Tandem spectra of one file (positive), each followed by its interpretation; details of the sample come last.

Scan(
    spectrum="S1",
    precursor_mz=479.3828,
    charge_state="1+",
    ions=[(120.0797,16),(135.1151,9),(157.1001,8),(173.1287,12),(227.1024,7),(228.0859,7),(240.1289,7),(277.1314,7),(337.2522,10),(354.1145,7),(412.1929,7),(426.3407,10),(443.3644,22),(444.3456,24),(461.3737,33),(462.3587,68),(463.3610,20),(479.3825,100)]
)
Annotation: Best ion formula, uncertain: C28H51N2O4+. Confidence 0.80. Retention time: 4.8 min.
Assigned peaks: 120.0797 C8H10N+; 135.1151 C10H15+; 157.1001 C12H13+; 173.1287 C8H17N2O2+; 227.1024 C10H15N2O4+; 444.3456 C28H46NO3+ (H2O + NH3 lost); 461.3737 C28H49N2O3+ (H2O lost); 462.3587 C28H48NO4+ (NH3 lost); 479.3825 C28H51N2O4+ (precursor)

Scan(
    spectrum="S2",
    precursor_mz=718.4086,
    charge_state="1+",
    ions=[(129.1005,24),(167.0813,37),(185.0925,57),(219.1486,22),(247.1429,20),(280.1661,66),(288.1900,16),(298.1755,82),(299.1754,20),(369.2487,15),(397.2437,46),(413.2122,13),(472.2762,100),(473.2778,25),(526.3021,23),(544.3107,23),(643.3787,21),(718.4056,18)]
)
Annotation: C35H56N7O9+; most likely C35H55N7O9 as [M+H]+. No structure assigned. Likely class: Polypeptides. Confidence 0.93. Retention time: 4.5 min.
Possible structures for C35H55N7O9 [M+H]+ (probability): CC(C)CC(NC(=O)C(CO)NC(=O)C1CCCN1C(=O)C(Cc1ccccc1)NC(=O)C(N)C(C)C)C(=O)NC(C(=O)NCC(=O)O)C(C)C (in silico): 14%; other: 86%
Assigned peaks: 167.0813 C8H11N2O2+; 185.0925 C8H13N2O3+; 219.1486 C13H19N2O+; 247.1429 C14H19N2O2+; 299.1754 C18H23N2O2+; 643.3787 C33H51N6O7+ (C2H5NO2 lost); 718.4056 C35H56N7O9+ (precursor)

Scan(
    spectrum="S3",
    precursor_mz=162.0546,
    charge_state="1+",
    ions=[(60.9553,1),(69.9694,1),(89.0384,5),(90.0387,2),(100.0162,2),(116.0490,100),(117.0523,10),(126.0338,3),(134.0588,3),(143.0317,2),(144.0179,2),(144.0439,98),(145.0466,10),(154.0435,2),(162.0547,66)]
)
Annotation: C9H8NO2+; most likely C9H7NO2 as [M+H]+. No structure assigned. Confidence 0.98. Retention time: 2.8 min.
Possible structures for C9H7NO2 [M+H]+ (probability): 2,4-Quinolinediol, Oc1cc(O)c2ccccc2n1: 21%; 2,8-Quinolinediol, O=c1ccc2cccc(O)c2[nH]1: 6%; quinoline-2,6-diol, Oc1ccc2nc(O)ccc2c1: 4%; 7-hydroxy-1H-quinolin-2-one, O=c1ccc2ccc(O)cc2[nH]1: 4%; other: 65%
Assigned peaks: 89.0384 C7H5+ (C2H3NO2 lost); 116.0490 C8H6N+ (CH2O2 lost); 144.0439 C9H6NO+ (H2O lost); 162.0547 C9H8NO2+ (precursor)

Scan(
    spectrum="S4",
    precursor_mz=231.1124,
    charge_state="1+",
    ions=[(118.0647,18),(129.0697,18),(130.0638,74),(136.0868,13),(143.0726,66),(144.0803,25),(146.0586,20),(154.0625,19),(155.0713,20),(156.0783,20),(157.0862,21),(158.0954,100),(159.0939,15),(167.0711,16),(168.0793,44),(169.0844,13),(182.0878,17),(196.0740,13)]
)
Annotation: Composition C13H15N2O2+; not identified further. Likely class: Harmala alkaloids. Confidence 1.00. Retention time: 2.2 min.
Assigned peaks: 118.0647 C8H8N+; 129.0697 C10H9+; 130.0638 C9H8N+; 136.0868 C9H12O+•; 143.0726 C10H9N+•; 144.0803 C10H10N+ (C3H5NO2 lost); 146.0586 C9H8NO+ (C4H7NO lost); 155.0713 C11H9N+•; 158.0954 C11H12N+ (C2H3NO2 lost); 167.0711 C12H9N+•; 168.0793 C12H10N+ (CH5NO2 lost); 196.0740 C13H10NO+ (H2O + NH3 lost)

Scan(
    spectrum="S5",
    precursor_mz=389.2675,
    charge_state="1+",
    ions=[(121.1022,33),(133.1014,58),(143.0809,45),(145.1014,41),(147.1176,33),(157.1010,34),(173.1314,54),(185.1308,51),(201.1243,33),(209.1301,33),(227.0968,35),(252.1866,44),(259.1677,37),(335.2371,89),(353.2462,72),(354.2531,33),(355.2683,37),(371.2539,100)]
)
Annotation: Composition C24H37O4+; not identified further. Likely class: Steroids and steroid derivatives. Confidence 0.99. Retention time: 5.5 min.
Assigned peaks: 133.1014 C10H13+; 145.1014 C11H13+; 157.1010 C12H13+; 173.1314 C13H17+; 185.1308 C14H17+; 209.1301 C16H17+; 252.1866 C19H24+•; 259.1677 C17H23O2+; 335.2371 C24H31O+ (3 H2O lost); 353.2462 C24H33O2+ (2 H2O lost); 354.2531 C24H34O2+•; 371.2539 C24H35O3+ (H2O lost)

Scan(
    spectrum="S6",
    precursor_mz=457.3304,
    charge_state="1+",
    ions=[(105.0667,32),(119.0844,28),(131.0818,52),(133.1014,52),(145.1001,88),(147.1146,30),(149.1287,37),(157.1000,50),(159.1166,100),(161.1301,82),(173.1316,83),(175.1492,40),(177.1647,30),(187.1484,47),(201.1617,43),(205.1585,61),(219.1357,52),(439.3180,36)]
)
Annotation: Composition C29H45O4+; not identified further. Confidence 1.00. Retention time: 6.4 min.
Assigned peaks: 119.0844 C9H11+; 133.1014 C10H13+; 145.1001 C11H13+; 157.1000 C12H13+; 159.1166 C12H15+; 173.1316 C13H17+; 187.1484 C14H19+; 201.1617 C15H21+; 205.1585 C14H21O+; 219.1357 C14H19O2+; 439.3180 C29H43O3+ (H2O lost)

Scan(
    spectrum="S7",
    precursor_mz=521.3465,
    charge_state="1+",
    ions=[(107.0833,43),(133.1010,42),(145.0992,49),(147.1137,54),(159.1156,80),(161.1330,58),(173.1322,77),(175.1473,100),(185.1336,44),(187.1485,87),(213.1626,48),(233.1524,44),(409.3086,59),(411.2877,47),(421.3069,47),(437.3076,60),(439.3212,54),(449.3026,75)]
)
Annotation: C30H49O7+; most likely C30H48O7 as [M+H]+. No structure assigned. Confidence 0.93. Retention time: 5.9 min.
Assigned peaks: 133.1010 C10H13+; 145.0992 C11H13+; 159.1156 C12H15+; 173.1322 C13H17+; 175.1473 C13H19+; 187.1485 C14H19+; 213.1626 C16H21+; 233.1524 C15H21O2+; 409.3086 C28H41O2+; 411.2877 C27H39O3+; 421.3069 C29H41O2+; 439.3212 C29H43O3+ (CH6O4 lost); 449.3026 C30H41O3+ (H8O4 lost)

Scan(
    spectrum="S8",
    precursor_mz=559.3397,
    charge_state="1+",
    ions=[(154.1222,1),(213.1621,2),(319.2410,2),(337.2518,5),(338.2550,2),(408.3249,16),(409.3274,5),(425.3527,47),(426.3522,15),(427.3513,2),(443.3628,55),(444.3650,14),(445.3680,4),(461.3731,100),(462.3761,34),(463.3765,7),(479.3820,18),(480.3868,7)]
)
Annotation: C28H51N2O7S+; most likely C28H50N2O7S as [M+H]+. No structure assigned. Likely class: Steroids and steroid derivatives. Confidence 0.93. Retention time: 5.3 min.
Possible structures for C28H50N2O7S [M+H]+ (probability): CC(CCC(=O)NCCCCN)C1CCC2C3C(O)CC4CC(OS(=O)(=O)O)CCC4(C)C3CC(O)C12C (in silico): 17%; CC(CCC(=O)NCCCCN)C1CCC2C3C(O)CC4CC(O)CCC4(C)C3CC(OS(=O)(=O)O)C12C (in silico): 4%; CC(CCC(=O)NCCCCN)C1CCC2C3C(OS(=O)(=O)O)CC4CC(O)CCC4(C)C3CC(O)C12C (in silico): 3%; other: 76%
Assigned peaks: 408.3249 C25H46NOS+; 425.3527 C25H49N2OS+; 443.3628 C25H51N2O2S+; 461.3731 C28H49N2O3+ (H2O4S lost); 479.3820 C28H51N2O4+ (SO3 lost)

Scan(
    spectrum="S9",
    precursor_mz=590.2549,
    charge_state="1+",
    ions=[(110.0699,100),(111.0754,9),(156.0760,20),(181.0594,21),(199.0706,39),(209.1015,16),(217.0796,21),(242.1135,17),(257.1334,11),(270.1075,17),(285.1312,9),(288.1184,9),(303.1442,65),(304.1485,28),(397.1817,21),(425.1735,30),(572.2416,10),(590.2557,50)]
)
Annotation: C26H36N7O9+; most likely C26H35N7O9 as [M+H]+. No structure assigned. Likely class: Polypeptides. Confidence 0.95. Retention time: 2.7 min.
Possible structures for C26H35N7O9 [M+H]+ (probability): CC(NC(=O)C(CO)NC(=O)C(N)CCC(=O)O)C(=O)NC(Cc1cnc[nH]1)C(=O)NC(Cc1ccccc1)C(=O)O (in silico): 21%; other: 79%
Assigned peaks: 110.0699 C5H8N3+; 156.0760 C6H10N3O2+; 181.0594 C8H9N2O3+; 425.1735 C17H25N6O7+; 572.2416 C26H34N7O8+ (H2O lost); 590.2557 C26H36N7O9+ (precursor)

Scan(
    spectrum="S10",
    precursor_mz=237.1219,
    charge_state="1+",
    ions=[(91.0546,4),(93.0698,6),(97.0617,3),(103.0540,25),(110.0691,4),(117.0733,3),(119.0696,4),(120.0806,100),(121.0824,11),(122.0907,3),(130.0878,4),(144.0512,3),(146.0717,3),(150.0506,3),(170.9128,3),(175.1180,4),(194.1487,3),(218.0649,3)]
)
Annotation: C12H17N2O3+; most likely C12H16N2O3 as [M+H]+. No structure assigned. Likely class: Carboxylic acids and derivatives. Confidence 0.91. Retention time: 1.5 min.
Assigned peaks: 91.0546 C7H7+; 93.0698 C7H9+; 103.0540 C8H7+; 120.0806 C8H10N+

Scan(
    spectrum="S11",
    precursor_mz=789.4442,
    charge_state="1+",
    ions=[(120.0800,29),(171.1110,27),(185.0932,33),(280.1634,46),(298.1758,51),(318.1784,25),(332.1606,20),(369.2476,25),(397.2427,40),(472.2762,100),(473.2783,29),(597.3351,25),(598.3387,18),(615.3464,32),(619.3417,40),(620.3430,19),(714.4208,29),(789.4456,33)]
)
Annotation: C38H61N8O10+; most likely C38H60N8O10 as [M+H]+. No structure assigned. Likely class: Polypeptides. Confidence 0.94. Retention time: 4.7 min.
Assigned peaks: 120.0800 C8H10N+; 171.1110 C8H15N2O2+; 185.0932 C11H11N3+•; 280.1634 C14H22N3O3+; 318.1784 C17H24N3O3+; 789.4456 C38H61N8O10+ (precursor)

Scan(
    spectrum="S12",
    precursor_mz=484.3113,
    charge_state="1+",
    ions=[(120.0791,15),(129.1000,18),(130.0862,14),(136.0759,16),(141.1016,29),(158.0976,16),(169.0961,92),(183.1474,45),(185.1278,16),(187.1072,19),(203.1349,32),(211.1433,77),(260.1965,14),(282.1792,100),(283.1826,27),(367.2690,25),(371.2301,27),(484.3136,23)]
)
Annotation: C23H42N5O6+; most likely C23H41N5O6 as [M+H]+. No structure assigned. Likely class: Polypeptides. Confidence 0.92. Retention time: 3.6 min.
Assigned peaks: 120.0791 C8H10N+; 130.0862 C6H12NO2+; 136.0759 C8H10NO+; 141.1016 C7H13N2O+; 169.0961 C8H13N2O2+; 183.1474 C10H19N2O+; 185.1278 C9H17N2O2+; 187.1072 C8H15N2O3+; 211.1433 C11H19N2O2+; 260.1965 C12H26N3O3+; 282.1792 C14H24N3O3+; 367.2690 C19H35N4O3+; 371.2301 C22H31N2O3+; 484.3136 C23H42N5O6+ (precursor)

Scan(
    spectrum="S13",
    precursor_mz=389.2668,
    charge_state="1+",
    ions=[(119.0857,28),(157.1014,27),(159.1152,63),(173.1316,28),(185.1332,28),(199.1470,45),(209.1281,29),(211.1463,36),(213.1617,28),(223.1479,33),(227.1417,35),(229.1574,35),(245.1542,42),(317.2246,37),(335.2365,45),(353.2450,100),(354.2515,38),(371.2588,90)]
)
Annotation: Composition C24H37O4+; not identified further. Likely class: Steroids and steroid derivatives. Confidence 1.00. Retention time: 6.0 min.
Assigned peaks: 119.0857 C9H11+; 157.1014 C12H13+; 159.1152 C12H15+; 173.1316 C13H17+; 199.1470 C15H19+; 211.1463 C16H19+; 213.1617 C16H21+; 227.1417 C16H19O+; 229.1574 C16H21O+; 245.1542 C16H21O2+; 317.2246 C24H29+ (H8O4 lost); 335.2365 C24H31O+ (3 H2O lost); 353.2450 C24H33O2+ (2 H2O lost); 354.2515 C24H34O2+•; 371.2588 C24H35O3+ (H2O lost)

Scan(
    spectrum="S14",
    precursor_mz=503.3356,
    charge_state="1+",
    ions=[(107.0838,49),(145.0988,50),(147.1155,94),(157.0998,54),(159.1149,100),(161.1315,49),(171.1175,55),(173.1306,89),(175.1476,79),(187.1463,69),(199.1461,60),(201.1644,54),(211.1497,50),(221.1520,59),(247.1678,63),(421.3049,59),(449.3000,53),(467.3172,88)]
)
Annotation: Composition C30H47O6+; not identified further. Confidence 1.00. Retention time: 6.4 min.
Assigned peaks: 107.0838 C8H11+; 147.1155 C11H15+; 157.0998 C12H13+; 159.1149 C12H15+; 161.1315 C12H17+; 173.1306 C13H17+; 175.1476 C13H19+; 187.1463 C14H19+; 199.1461 C15H19+; 221.1520 C14H21O2+; 247.1678 C16H23O2+; 421.3049 C29H41O2+ (CH6O4 lost); 449.3000 C30H41O3+ (3 H2O lost)

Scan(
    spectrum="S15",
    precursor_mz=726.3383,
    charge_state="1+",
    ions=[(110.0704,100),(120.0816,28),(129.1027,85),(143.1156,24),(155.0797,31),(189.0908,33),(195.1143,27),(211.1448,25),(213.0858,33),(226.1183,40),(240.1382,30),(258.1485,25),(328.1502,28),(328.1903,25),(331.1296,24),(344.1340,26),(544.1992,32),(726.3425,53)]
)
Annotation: Best formula C39H44FN7O6 as [M+H]+; not identified further. Retention time: 4.3 min.
Assigned peaks: 110.0704 C5H8N3+; 120.0816 C5H11FNO+; 155.0797 C7H11N2O2+; 211.1448 C8H20FN2O3+; 544.1992 C29H27FN5O5+; 726.3425 C39H45FN7O6+ (precursor)

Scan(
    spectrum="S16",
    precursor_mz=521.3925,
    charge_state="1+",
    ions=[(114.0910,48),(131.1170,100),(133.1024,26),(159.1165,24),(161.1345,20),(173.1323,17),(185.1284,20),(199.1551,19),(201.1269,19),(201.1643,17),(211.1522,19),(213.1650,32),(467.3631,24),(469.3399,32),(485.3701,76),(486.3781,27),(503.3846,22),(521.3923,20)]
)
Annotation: C30H53N2O5+; most likely C30H52N2O5 as [M+H]+. No structure assigned. Likely class: Steroids and steroid derivatives. Confidence 0.92. Retention time: 5.6 min.
Possible structures for C30H52N2O5 [M+H]+ (probability): CC(=O)NCCCCNC(=O)CCC(C)C1CCC2C3C(O)C(O)C4CC(O)CCC4(C)C3CCC12C (in silico): 14%; other: 86%
Assigned peaks: 114.0910 C6H12NO+; 131.1170 C6H15N2O+; 159.1165 C12H15+; 173.1323 C13H17+; 185.1284 C9H17N2O2+; 201.1269 C14H17O+; 467.3631 C30H47N2O2+ (3 H2O lost); 469.3399 C29H45N2O3+ (CH8O2 lost); 485.3701 C30H49N2O3+ (2 H2O lost); 486.3781 C30H50N2O3+•; 503.3846 C30H51N2O4+ (H2O lost); 521.3923 C30H53N2O5+ (precursor)

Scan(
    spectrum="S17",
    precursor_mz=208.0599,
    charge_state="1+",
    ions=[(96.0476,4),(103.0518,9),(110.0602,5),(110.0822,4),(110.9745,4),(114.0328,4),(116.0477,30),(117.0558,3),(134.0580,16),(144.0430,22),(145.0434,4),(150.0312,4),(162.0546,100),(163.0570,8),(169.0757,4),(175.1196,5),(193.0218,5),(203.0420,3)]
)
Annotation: C10H10NO4+; most likely C10H9NO4 as [M+H]+. No structure assigned. Confidence 0.92. Retention time: 1.5 min.
Possible structures for C10H9NO4 [M+H]+ (probability): 2-(7-hydroxy-2-oxo-1,3-dihydroindol-3-yl)acetic acid, O=C(O)CC1C(=O)Nc2c(O)cccc21: 14%; 2-(6-hydroxy-2-oxo-1,3-dihydroindol-3-yl)acetic acid, O=C(O)CC1C(=O)Nc2cc(O)ccc21: 5%; 2-(5-hydroxy-2-oxo-1,3-dihydroindol-3-yl)acetic acid, O=C(O)CC1C(=O)Nc2ccc(O)cc21 (in silico): 3%; other: 78%
Assigned peaks: 110.0602 C6H8NO+ (C4H2O3 lost); 116.0477 C8H6N+ (C2H4O4 lost); 144.0430 C9H6NO+ (CH2O2 + H2O lost); 162.0546 C9H8NO2+ (CH2O2 lost)

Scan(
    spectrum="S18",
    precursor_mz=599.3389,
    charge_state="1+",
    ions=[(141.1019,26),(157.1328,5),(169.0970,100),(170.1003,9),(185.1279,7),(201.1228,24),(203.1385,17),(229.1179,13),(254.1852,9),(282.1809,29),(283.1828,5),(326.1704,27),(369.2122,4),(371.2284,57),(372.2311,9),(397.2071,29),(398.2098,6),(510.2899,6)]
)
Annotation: C27H47N6O9+; most likely C27H46N6O9 as [M+H]+. No structure assigned. Confidence 0.99. Retention time: 3.9 min.
Assigned peaks: 141.1019 C7H13N2O+; 157.1328 C8H17N2O+; 169.0970 C8H13N2O2+; 185.1279 C9H17N2O2+; 201.1228 C9H17N2O3+; 203.1385 C9H19N2O3+; 254.1852 C13H24N3O2+; 282.1809 C14H24N3O3+; 326.1704 C15H24N3O5+; 397.2071 C18H29N4O6+; 510.2899 C24H40N5O7+ (C3H7NO2 lost)

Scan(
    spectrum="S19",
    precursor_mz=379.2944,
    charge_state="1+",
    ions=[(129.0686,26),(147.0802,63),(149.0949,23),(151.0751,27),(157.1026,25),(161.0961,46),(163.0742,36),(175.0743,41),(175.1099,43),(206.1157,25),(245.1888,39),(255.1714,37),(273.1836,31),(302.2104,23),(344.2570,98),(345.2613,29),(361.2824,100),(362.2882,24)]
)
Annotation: C22H39N2O3+; most likely C22H38N2O3 as [M+H]+. No structure assigned. Confidence 0.75. Retention time: 6.4 min.
Assigned peaks: 129.0686 C10H9+; 147.0802 C10H11O+; 149.0949 C10H13O+; 151.0751 C9H11O2+; 161.0961 C11H13O+; 163.0742 C10H11O2+; 175.0743 C11H11O2+; 175.1099 C12H15O+; 206.1157 C12H16NO2+; 245.1888 C17H25O+; 302.2104 C19H28NO2+ (C3H11NO lost); 344.2570 C22H34NO2+ (H2O + NH3 lost); 361.2824 C22H37N2O2+ (H2O lost)

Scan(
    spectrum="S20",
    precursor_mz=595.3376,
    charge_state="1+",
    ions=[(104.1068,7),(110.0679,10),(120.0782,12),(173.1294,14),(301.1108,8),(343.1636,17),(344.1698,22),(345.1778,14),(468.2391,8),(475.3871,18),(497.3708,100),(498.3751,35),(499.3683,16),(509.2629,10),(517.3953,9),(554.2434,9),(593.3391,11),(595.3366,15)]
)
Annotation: C29H52N2NaO7S+; most likely C29H52N2O7S as [M+Na]+. No structure assigned. Likely class: Steroids and steroid derivatives. This ion alone may not settle the call. Confidence 0.90. Retention time: 5.4 min.
Assigned peaks: 104.1068 C5H14NO+; 120.0782 C6H11NNa+; 475.3871 C27H52N2NaO3+; 497.3708 C29H50N2NaO3+ (H2O4S lost); 595.3366 C29H52N2NaO7S+ (precursor)

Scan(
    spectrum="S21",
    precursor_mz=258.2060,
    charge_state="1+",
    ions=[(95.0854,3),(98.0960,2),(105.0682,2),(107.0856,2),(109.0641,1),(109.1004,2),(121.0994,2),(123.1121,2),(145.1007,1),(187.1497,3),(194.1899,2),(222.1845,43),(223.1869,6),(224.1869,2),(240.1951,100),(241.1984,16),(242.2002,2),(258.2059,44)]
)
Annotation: C14H28NO3+; most likely C14H27NO3 as [M+H]+. No structure assigned. Confidence 0.92. Retention time: 3.3 min.
Possible structures for C14H27NO3 [M+H]+ (probability): CC1NC(CCCCCCCC(=O)O)CCC1O: 21%; other: 79%
Assigned peaks: 222.1845 C14H24NO+ (2 H2O lost); 240.1951 C14H26NO2+ (H2O lost); 258.2059 C14H28NO3+ (precursor)

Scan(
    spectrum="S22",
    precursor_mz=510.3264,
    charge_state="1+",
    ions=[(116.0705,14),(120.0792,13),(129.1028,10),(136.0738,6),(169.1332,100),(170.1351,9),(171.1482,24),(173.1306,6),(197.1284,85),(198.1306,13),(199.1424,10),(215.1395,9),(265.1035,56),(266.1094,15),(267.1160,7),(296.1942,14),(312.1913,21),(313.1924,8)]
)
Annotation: C25H44N5O6+; most likely C25H43N5O6 as [M+H]+. No structure assigned. Likely class: Polypeptides. Confidence 0.93. Retention time: 3.5 min.
Possible structures for C25H43N5O6 [M+H]+ (probability): CC(C)C(N)C(=O)NC(C(=O)N1CCCC1C(=O)NC(C(=O)N1CCCC1C(=O)O)C(C)C)C(C)C: 47%; CC(C)C(NC(=O)C1CCCN1)C(=O)NC(C(=O)NC(C(=O)N1CCCC1C(=O)O)C(C)C)C(C)C (in silico): 3%; other: 50%
Assigned peaks: 116.0705 C5H10NO2+; 120.0792 C8H10N+; 169.1332 C9H17N2O+; 171.1482 C9H19N2O+; 173.1306 C13H17+; 197.1284 C10H17N2O2+; 199.1424 C10H19N2O2+; 215.1395 C10H19N2O3+; 265.1035 C12H15N3O4+•; 267.1160 C21H15+; 296.1942 C15H26N3O3+; 312.1913 C15H26N3O4+

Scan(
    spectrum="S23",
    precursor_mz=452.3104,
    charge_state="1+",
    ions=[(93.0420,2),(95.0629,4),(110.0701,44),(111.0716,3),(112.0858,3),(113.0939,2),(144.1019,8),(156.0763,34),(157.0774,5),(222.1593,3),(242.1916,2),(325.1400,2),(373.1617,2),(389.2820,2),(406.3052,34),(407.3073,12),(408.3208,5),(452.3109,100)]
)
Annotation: C24H42N3O5+; most likely C24H41N3O5 as [M+H]+. No structure assigned. Likely class: Carboxylic acids and derivatives. Confidence 0.92. Retention time: 5.6 min.
Possible structures for C24H41N3O5 [M+H]+ (probability): O=C(O)CCCCCCCCCCCCCCCCC(=O)NC(Cc1cnc[nH]1)C(=O)O (in silico): 12%; O=C(CCCCCCCC1OC1CCCCCCCCO)NC(Cc1cnc[nH]1)C(=O)O (in silico): 4%; other: 84%
Assigned peaks: 110.0701 C5H8N3+; 112.0858 C5H10N3+; 144.1019 C7H14NO2+; 156.0763 C6H10N3O2+; 222.1593 C12H20N3O+; 406.3052 C23H40N3O3+ (CH2O2 lost); 408.3208 C23H42N3O3+ (CO2 lost); 452.3109 C24H42N3O5+ (precursor)

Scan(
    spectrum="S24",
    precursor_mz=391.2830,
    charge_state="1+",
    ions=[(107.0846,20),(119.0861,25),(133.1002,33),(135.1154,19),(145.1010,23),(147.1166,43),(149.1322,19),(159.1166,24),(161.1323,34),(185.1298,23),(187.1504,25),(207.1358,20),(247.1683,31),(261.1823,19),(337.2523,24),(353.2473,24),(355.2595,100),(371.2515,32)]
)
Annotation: Composition C24H39O4+; not identified further. Likely class: Steroids and steroid derivatives. Confidence 1.00. Retention time: 6.0 min.
Assigned peaks: 107.0846 C8H11+; 133.1002 C10H13+; 135.1154 C10H15+; 145.1010 C11H13+; 147.1166 C11H15+; 149.1322 C11H17+; 159.1166 C12H15+; 161.1323 C12H17+; 207.1358 C13H19O2+; 247.1683 C16H23O2+; 261.1823 C17H25O2+; 337.2523 C24H33O+ (3 H2O lost); 355.2595 C24H35O2+ (2 H2O lost)

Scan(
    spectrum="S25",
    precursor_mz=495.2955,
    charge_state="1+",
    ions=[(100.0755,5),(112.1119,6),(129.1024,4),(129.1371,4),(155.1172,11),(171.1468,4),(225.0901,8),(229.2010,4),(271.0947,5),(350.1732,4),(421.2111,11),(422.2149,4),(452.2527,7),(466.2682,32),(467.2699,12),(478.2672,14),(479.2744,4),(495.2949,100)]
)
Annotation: C28H39N4O4+; most likely C28H38N4O4 as [M+H]+. No structure assigned. Confidence 0.93. Retention time: 3.0 min.
Possible structures for C28H38N4O4 [M+H]+ (probability): O=C1CC2NCCCNCCCCN(CCCN1)C(=O)CCc1ccc(O)c(c1)Oc1ccc2cc1 (in silico): 14%; O=C1CC2NCCCNCCCCN(CCCN1)C(=O)C(Cc1ccc(O)cc1)c1cc2ccc1O (in silico): 3%; other: 83%
Assigned peaks: 100.0755 C5H10NO+; 112.1119 C7H14N+; 129.1371 C7H17N2+; 155.1172 C8H15N2O+; 225.0901 C15H13O2+; 229.2010 C11H25N4O+; 350.1732 C22H24NO3+; 421.2111 C25H29N2O4+ (C3H10N2 lost); 452.2527 C26H34N3O4+ (C2H5N lost); 466.2682 C27H36N3O4+ (CH3N lost); 478.2672 C28H36N3O4+ (NH3 lost); 479.2744 C28H37N3O4+•; 495.2949 C28H39N4O4+ (precursor)

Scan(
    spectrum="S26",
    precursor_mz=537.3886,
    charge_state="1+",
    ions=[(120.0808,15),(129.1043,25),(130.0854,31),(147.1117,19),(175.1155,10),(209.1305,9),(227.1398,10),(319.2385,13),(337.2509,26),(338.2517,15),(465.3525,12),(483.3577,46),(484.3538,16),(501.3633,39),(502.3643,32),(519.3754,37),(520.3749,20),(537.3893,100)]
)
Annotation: Formula C30H52N2O6, ion [M+H]+. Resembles Lys-CA (CC(CCC(=O)NC(CCCCN)C(=O)O)C1CCC2C3C(O)CC4CC(O)CCC4(C)C3CC(O)C12C) but not peak for peak; possibly an isomer. Retention time: 5.5 min.
Assigned peaks: 130.0854 C6H12NO2+; 147.1117 C6H15N2O2+; 209.1305 C16H17+; 319.2385 C19H31N2O2+; 338.2517 C16H36NO6+; 483.3577 C30H47N2O3+ (3 H2O lost); 501.3633 C30H49N2O4+ (2 H2O lost); 519.3754 C30H51N2O5+ (H2O lost); 537.3893 C30H53N2O6+ (precursor)

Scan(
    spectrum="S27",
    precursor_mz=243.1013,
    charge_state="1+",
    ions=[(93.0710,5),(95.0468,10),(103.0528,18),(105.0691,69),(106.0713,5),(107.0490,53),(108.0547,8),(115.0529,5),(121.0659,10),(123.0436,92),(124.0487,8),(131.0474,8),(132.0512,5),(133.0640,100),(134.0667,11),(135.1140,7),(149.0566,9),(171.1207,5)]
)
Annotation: Formula C15H14O3, ion [M+H]+. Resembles Equol (Oc1ccc(C2COc3cc(O)ccc3C2)cc1) but not peak for peak; possibly an isomer. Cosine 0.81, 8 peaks. Retention time: 5.6 min.
Assigned peaks: 103.0528 C8H7+; 105.0691 C8H9+; 107.0490 C7H7O+; 123.0436 C7H7O2+; 133.0640 C9H9O+

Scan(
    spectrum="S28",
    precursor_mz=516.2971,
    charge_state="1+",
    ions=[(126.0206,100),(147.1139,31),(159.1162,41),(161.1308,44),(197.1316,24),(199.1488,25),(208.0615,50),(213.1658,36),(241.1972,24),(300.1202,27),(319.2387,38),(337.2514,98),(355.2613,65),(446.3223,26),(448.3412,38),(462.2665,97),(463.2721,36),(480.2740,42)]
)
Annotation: C26H46NO7S+; most likely C26H45NO7S as [M+H]+. No structure assigned. Likely class: Steroids and steroid derivatives. Confidence 0.94. Retention time: 5.2 min.
Possible structures for C26H45NO7S [M+H]+ (probability): taurohyocholic acid, CC(CCC(=O)NCCS(=O)(=O)O)C1CCC2C3C(O)C(O)C4CC(O)CCC4(C)C3CCC12C: 30%; CC(CCC(=O)NCCS(=O)(=O)O)C1CCC2C3(O)CCC4CC(O)CCC4(C)C3CC(O)C12C: 5%; CC(CCC(=O)NCCS(=O)(=O)O)C1CCC2C3CC(O)C4CC(O)CCC4(C)C3CC(O)C12C: 3%; other: 62%
Assigned peaks: 126.0206 C2H8NO3S+; 159.1162 C12H15+; 161.1308 C12H17+; 197.1316 C15H17+; 208.0615 C7H14NO4S+; 213.1658 C13H25S+; 241.1972 C15H29S+; 319.2387 C24H31+; 337.2514 C24H33O+; 355.2613 C24H35O2+; 462.2665 C26H40NO4S+ (3 H2O lost); 480.2740 C26H42NO5S+ (2 H2O lost)

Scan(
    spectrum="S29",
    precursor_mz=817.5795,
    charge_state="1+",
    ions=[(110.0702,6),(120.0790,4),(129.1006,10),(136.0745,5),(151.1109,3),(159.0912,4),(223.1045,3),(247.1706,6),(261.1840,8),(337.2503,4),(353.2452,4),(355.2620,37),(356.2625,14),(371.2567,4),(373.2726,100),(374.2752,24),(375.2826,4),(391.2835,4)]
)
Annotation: Composition C48H81O10+; not identified further. Likely class: Steroids and steroid derivatives. Confidence 1.00. Retention time: 6.0 min.
Possible structures for C24H40O5 [2M+H]+ (probability): cholic acid, CC(CCC(=O)O)C1CCC2C3C(O)CC4CC(O)CCC4(C)C3CC(O)C12C: 30%; other: 70%
Assigned peaks: 261.1840 C17H25O2+; 355.2620 C24H35O2+; 371.2567 C24H35O3+; 373.2726 C24H37O3+; 391.2835 C24H39O4+

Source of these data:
Sample origin: Mus musculus
MS platform: maXis
Preparation in this study: Aqueous and organic extraction fractions; LC-MS on a Bruker maXis QTOF.
Extract: aqueous
Study: Mouse dataset
Tags: Mouse
MassIVE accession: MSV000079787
